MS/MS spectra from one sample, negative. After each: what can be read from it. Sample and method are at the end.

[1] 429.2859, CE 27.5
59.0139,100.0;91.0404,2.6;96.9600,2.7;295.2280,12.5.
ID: Ion formula probably C23H41O7-. Confidence 0.67.
Peak formulas, by exact mass: 59.0139 = C2H3O2-; 295.2280 = C18H31O3-

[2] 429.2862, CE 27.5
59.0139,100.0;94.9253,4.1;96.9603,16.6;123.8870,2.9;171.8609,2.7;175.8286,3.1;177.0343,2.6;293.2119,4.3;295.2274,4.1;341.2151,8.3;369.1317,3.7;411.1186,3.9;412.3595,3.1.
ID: Unassigned.

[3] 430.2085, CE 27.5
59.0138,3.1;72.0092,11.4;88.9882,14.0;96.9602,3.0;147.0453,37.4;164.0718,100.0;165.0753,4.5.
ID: Formula only (level 4): ion C20H32NO9-; adduct uncertain.
Peak formulas, by exact mass: 72.0092 = C2H2NO2-; 88.9882 = C2HO4-; 147.0453 = C9H7O2-; 164.0718 = C9H10NO2-

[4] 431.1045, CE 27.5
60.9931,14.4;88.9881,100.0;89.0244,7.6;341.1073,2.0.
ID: Level 4: C14H23O15-.
Peak formulas, by exact mass: 60.9931 = CHO3-; 88.9881 = C2HO4-; 89.0244 = C3H5O3-

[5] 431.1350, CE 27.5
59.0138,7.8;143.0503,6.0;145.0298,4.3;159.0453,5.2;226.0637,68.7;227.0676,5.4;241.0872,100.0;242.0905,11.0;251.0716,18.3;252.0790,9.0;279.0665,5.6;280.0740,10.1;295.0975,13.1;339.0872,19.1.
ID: Ion C22H23O9-, likely [M-H]- of C22H24O9; structure open. Confidence 0.99.
Peak formulas, by exact mass: 59.0138 = C2H3O2-; 143.0503 = C10H7O-; 145.0298 = C9H5O2-; 159.0453 = C10H7O2-; 226.0637 = C14H10O3-•; 241.0872 = C15H13O3-; 251.0716 = C16H11O3-; 279.0665 = C17H11O4-; 280.0740 = C17H12O4-•; 295.0975 = C18H15O4-; 339.0872 = C19H15O6-

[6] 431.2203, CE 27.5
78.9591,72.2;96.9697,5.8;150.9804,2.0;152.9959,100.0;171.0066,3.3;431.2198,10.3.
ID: Lipid LPA 18:3 (C21H37O7P, [M-H]-); chains and positions are not fixed. Confidence 0.97.
Peak formulas, by exact mass: 78.9591 = O3P-; 96.9697 = H2O4P-; 152.9959 = C3H6O5P-; 431.2198 = C21H36O7P- precursor

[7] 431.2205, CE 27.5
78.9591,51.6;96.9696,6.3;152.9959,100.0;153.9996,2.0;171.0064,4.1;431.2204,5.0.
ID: Lipid LPA 18:3 (C21H37O7P, [M-H]-); chains and positions are not fixed. Confidence 0.97.
Peak formulas, by exact mass: 78.9591 = O3P-; 96.9696 = H2O4P-; 152.9959 = C3H6O5P-; 171.0064 = C3H8O6P-; 431.2204 = C21H36O7P- precursor

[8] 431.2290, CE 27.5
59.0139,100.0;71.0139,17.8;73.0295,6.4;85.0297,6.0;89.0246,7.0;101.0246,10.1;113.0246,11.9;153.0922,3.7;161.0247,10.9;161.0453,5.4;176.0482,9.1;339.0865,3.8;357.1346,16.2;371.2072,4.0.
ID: The ion is C21H35O9-. Confidence 1.00.
Peak formulas, by exact mass: 59.0139 = C2H3O2-; 71.0139 = C3H3O2-; 73.0295 = C3H5O2-; 85.0297 = C4H5O2-; 89.0246 = C3H5O3-; 101.0246 = C4H5O3-; 113.0246 = C5H5O3-; 161.0247 = C9H5O3-; 161.0453 = C6H9O5-

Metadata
Study organism: Juncus setchuensis
Instrument: Q Exactive
Project: Reference metabolome of Juncus setchuensis, several tissues, redundant spectra removed
